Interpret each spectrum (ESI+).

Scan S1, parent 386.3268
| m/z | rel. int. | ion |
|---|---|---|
| 81.070 | 52 | C6H9+ |
| 83.086 | 27 | C6H11+ |
| 93.070 | 28 | C7H9+ |
| 95.086 | 78 | C7H11+ |
| 97.065 | 15 | C6H9O+ |
| 97.101 | 20 | C7H13+ |
| 105.070 | 17 | C8H9+ |
| 107.086 | 29 | C8H11+ |
| 109.101 | 51 | C8H13+ |
| 111.081 | 15 | C7H11O+ |
| 119.086 | 25 | C9H11+ |
| 121.101 | 36 |  |
| 133.101 | 31 |  |
| 135.117 | 26 | C10H15+ |
| 145.101 | 16 | C11H13+ |
| 147.117 | 35 | C11H15+ |
| 163.148 | 14 | C12H19+ |
| 175.148 | 55 | C13H19+ |
| 187.149 | 24 | C14H19+ |
| 193.159 | 36 | C13H21O+ |
| 211.170 | 21 | C13H23O2+ |
| 223.170 | 54 |  |
| 226.181 | 17 | C13H24NO2+ |
| 228.196 | 100 | C13H26NO2+ |
| 241.180 | 14 | C14H25O3+ |
| 258.207 | 28 | C14H28NO3+ |
| 333.279 | 68 | C22H37O2+ |
| 350.306 | 26 | C22H40NO2+ |
What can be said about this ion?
Best ion formula, uncertain: C22H44NO4+. RT 9.9 min.

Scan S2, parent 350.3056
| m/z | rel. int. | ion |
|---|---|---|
| 79.054 | 23 | C6H7+ |
| 81.070 | 53 | C6H9+ |
| 83.086 | 18 | C6H11+ |
| 93.070 | 43 | C7H9+ |
| 95.086 | 70 | C7H11+ |
| 97.065 | 18 | C6H9O+ |
| 105.070 | 26 | C8H9+ |
| 107.086 | 47 | C8H11+ |
| 109.101 | 42 | C8H13+ |
| 119.086 | 27 | C9H11+ |
| 121.101 | 57 |  |
| 123.117 | 21 | C9H15+ |
| 131.086 | 17 | C10H11+ |
| 133.101 | 33 |  |
| 135.117 | 42 | C10H15+ |
| 145.102 | 20 | C11H13+ |
| 147.117 | 22 | C11H15+ |
| 149.133 | 26 | C11H17+ |
| 151.112 | 17 | C10H15O+ |
| 155.107 | 58 | C9H15O2+ |
| 161.132 | 17 | C12H17+ |
| 173.133 | 16 | C13H17+ |
| 287.201 | 32 |  |
| 315.196 | 29 |  |
| 315.269 | 29 | C22H35O+ |
| 333.207 | 38 |  |
| 333.279 | 100 | C22H37O2+ |
| 350.308 | 34 | C22H40NO2+ precursor |
Best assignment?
The ion is C22H40NO2+. Co-elutes with S1, which gives this ion as a fragment: possibly formed in the source. RT 9.9 min.

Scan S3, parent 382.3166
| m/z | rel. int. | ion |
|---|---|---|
| 81.070 | 6 | C6H9+ |
| 83.086 | 3 |  |
| 85.101 | 21 | C6H13+ |
| 89.060 | 100 | C4H9O2+ |
| 93.070 | 4 |  |
| 95.086 | 6 | C7H11+ |
| 97.065 | 3 |  |
| 105.070 | 3 |  |
| 107.086 | 6 | C8H11+ |
| 109.065 | 3 |  |
| 109.101 | 5 | C8H13+ |
| 119.086 | 4 | C9H11+ |
| 121.101 | 5 |  |
| 131.086 | 3 |  |
| 133.086 | 58 |  |
| 145.101 | 4 | C11H13+ |
| 147.117 | 3 |  |
| 151.097 | 5 | C6H15O4+ |
| 155.107 | 3 |  |
| 177.112 | 10 | C8H17O4+ |
| 195.122 | 3 |  |
| 215.201 | 7 |  |
| 239.149 | 22 | C10H23O6+ |
| 305.178 | 3 |  |
| 315.194 | 4 |  |
| 347.260 | 5 |  |
| 365.291 | 38 | C19H41O6+ |
Annotation?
Ion C19H44NO6+, likely [M+NH4]+ of C19H40O6; structure open. RT 9.9 min.
Chance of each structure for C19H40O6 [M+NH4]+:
- 3,6,9,12,15-Pentaoxatetracosan-1-ol, CCCCCCCCCOCCOCCOCCOCCOCCO (0.30)
- CC(C)CCCCCCOCCOCCOCCOCCOCCO (0.05)
- CCCCCC(C)CCOCCOCCOCCOCCOCCO (0.03)
- none of these (0.62)

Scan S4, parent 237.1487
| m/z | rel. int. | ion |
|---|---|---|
| 81.070 | 11 | C6H9+ |
| 93.070 | 9 | C7H9+ |
| 95.086 | 17 | C7H11+ |
| 105.070 | 13 | C8H9+ |
| 107.086 | 18 | C8H11+ |
| 109.065 | 10 | C7H9O+ |
| 109.101 | 16 | C8H13+ |
| 115.039 | 15 |  |
| 119.086 | 13 | C9H11+ |
| 121.102 | 19 |  |
| 123.080 | 11 | C8H11O+ |
| 133.101 | 11 |  |
| 135.080 | 14 | C9H11O+ |
| 135.117 | 12 | C10H15+ |
| 145.102 | 14 | C11H13+ |
| 149.096 | 20 | C10H13O+ |
| 153.091 | 22 |  |
| 159.117 | 20 | C12H15+ |
| 161.133 | 16 | C12H17+ |
| 163.112 | 12 | C11H15O+ |
| 173.133 | 12 | C13H17+ |
| 177.128 | 19 | C12H17O+ |
| 181.086 | 9 |  |
| 191.143 | 15 | C13H19O+ |
| 205.123 | 18 |  |
| 209.154 | 20 |  |
| 219.139 | 25 | C14H19O2+ |
| 237.149 | 100 | C14H21O3+ precursor |
What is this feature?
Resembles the [M+H]+ spectrum of 3a-hydroxy-3,5a,9-trimethyl-2H,3H,3aH,4H,5H,5aH,6H,7H,8H,9bH-naphtho[1,2-b]furan-2-one (CC1=C2C3OC(=O)C(C)C3(O)CCC2(C)CCC1, m/z 251.1642); the precursor differs by -CH2. That gives C14H20O3 ([M+H]+). The link is tentative. RT 9.9 min.

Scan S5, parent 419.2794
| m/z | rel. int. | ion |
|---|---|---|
| 81.070 | 4 | C6H9+ |
| 85.065 | 4 | C5H9O+ |
| 95.049 | 3 | C6H7O+ |
| 95.086 | 5 | C7H11+ |
| 97.101 | 4 | C7H13+ |
| 105.070 | 3 | C8H9+ |
| 107.086 | 5 | C8H11+ |
| 109.065 | 3 | C7H9O+ |
| 109.101 | 5 | C8H13+ |
| 113.060 | 3 | C6H9O2+ |
| 115.076 | 6 | C6H11O2+ |
| 119.086 | 4 | C9H11+ |
| 121.102 | 3 |  |
| 123.081 | 4 | C8H11O+ |
| 125.096 | 5 | C8H13O+ |
| 133.101 | 3 |  |
| 135.081 | 6 | C9H11O+ |
| 137.096 | 4 | C9H13O+ |
| 145.101 | 3 | C11H13+ |
| 149.096 | 3 | C10H13O+ |
| 151.112 | 4 | C10H15O+ |
| 153.127 | 3 | C10H17O+ |
| 159.117 | 3 | C12H15+ |
| 181.123 | 27 | C11H17O2+ |
| 209.117 | 39 | C12H17O3+ |
| 221.153 | 3 | C14H21O2+ |
| 321.169 | 6 | C18H25O5+ |
| 419.281 | 100 | C25H39O5+ precursor |
Best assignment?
The ion is C25H39O5+. RT 9.9 min.

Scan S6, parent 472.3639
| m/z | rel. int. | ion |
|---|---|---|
| 81.070 | 21 | C6H9+ |
| 83.086 | 17 | C6H11+ |
| 89.060 | 35 |  |
| 93.070 | 21 | C7H9+ |
| 95.049 | 19 | C6H7O+ |
| 95.085 | 23 | C7H11+ |
| 105.070 | 17 | C8H9+ |
| 107.086 | 23 | C8H11+ |
| 109.101 | 23 | C8H13+ |
| 111.117 | 15 | C8H15+ |
| 119.086 | 15 | C9H11+ |
| 121.065 | 26 | C8H9O+ |
| 121.101 | 17 |  |
| 133.086 | 15 |  |
| 133.101 | 24 |  |
| 135.081 | 19 | C9H11O+ |
| 145.101 | 16 | C11H13+ |
| 147.080 | 16 | C10H11O+ |
| 149.096 | 16 | C10H13O+ |
| 157.102 | 15 | C12H13+ |
| 165.091 | 15 | C10H13O2+ |
| 236.150 | 100 | C10H22NO5+ |
| 271.153 | 24 |  |
| 283.227 | 19 | C17H31O3+ |
| 331.263 | 15 |  |
| 449.054 | 14 |  |
| 454.353 | 39 | C26H48NO5+ |
| 472.365 | 86 | C26H50NO6+ precursor |
Best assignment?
Level 3: LDGTS 16:1 | C26H49NO6 | [M+H]+. RT 9.9 min.

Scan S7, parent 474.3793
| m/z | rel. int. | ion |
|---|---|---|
| 81.070 | 2 | C6H9+ |
| 83.086 | 1 | C6H11+ |
| 85.029 | 1 | C4H5O2+ |
| 85.101 | 1 | C6H13+ |
| 93.070 | 1 | C7H9+ |
| 95.086 | 3 | C7H11+ |
| 97.065 | 1 | C6H9O+ |
| 97.101 | 1 | C7H13+ |
| 100.112 | 3 | C6H14N+ |
| 107.086 | 1 | C8H11+ |
| 109.065 | 1 | C7H9O+ |
| 109.101 | 2 | C8H13+ |
| 119.086 | 1 | C9H11+ |
| 121.101 | 1 |  |
| 123.117 | 1 | C9H15+ |
| 133.101 | 1 |  |
| 144.102 | 3 | C7H14NO2+ |
| 149.096 | 1 | C10H13O+ |
| 159.117 | 1 | C12H15+ |
| 236.150 | 7 | C10H22NO5+ |
| 285.243 | 12 | C17H33O3+ |
| 313.274 | 2 | C19H37O3+ |
| 331.130 | 1 |  |
| 373.143 | 1 |  |
| 429.206 | 1 |  |
| 456.370 | 1 | C26H50NO5+ |
| 459.127 | 1 |  |
| 474.379 | 100 | C26H52NO6+ precursor |
What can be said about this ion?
Fragments are those of a lyso-DGTS or lyso-DGTA betaine lipid. Mass fits LDGTS 16:0, C26H51NO6, as [M+H]+. RT 10.0 min.

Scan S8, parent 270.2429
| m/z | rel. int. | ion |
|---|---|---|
| 79.054 | 4 | C6H7+ |
| 81.070 | 15 | C6H9+ |
| 83.049 | 8 | C5H7O+ |
| 83.086 | 7 | C6H11+ |
| 93.070 | 6 | C7H9+ |
| 95.086 | 22 | C7H11+ |
| 97.101 | 8 | C7H13+ |
| 99.080 | 6 | C6H11O+ |
| 107.086 | 5 | C8H11+ |
| 109.101 | 11 | C8H13+ |
| 121.101 | 13 |  |
| 123.117 | 7 | C9H15+ |
| 133.101 | 3 |  |
| 135.117 | 5 | C10H15+ |
| 147.117 | 3 | C11H15+ |
| 151.112 | 6 |  |
| 155.106 | 5 | C9H15O2+ |
| 156.110 | 6 |  |
| 161.133 | 4 |  |
| 203.180 | 3 | C15H23+ |
| 210.120 | 3 |  |
| 221.191 | 4 | C15H25O+ |
| 238.217 | 32 | C15H28NO+ |
| 242.249 | 5 |  |
| 252.204 | 6 |  |
| 253.179 | 12 |  |
| 253.217 | 6 | C16H29O2+ |
| 270.243 | 100 | C16H32NO2+ precursor |
Best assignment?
The ion is C16H32NO2+. RT 10.0 min.

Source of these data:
Source given for the study: Ocean Environmental Samples
Mass spectrometer: Q Exactive
Run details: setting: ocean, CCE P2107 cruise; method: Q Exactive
Dataset: 220420 CCEP2107JA EnvMetabOrbi
Tags: Ocean
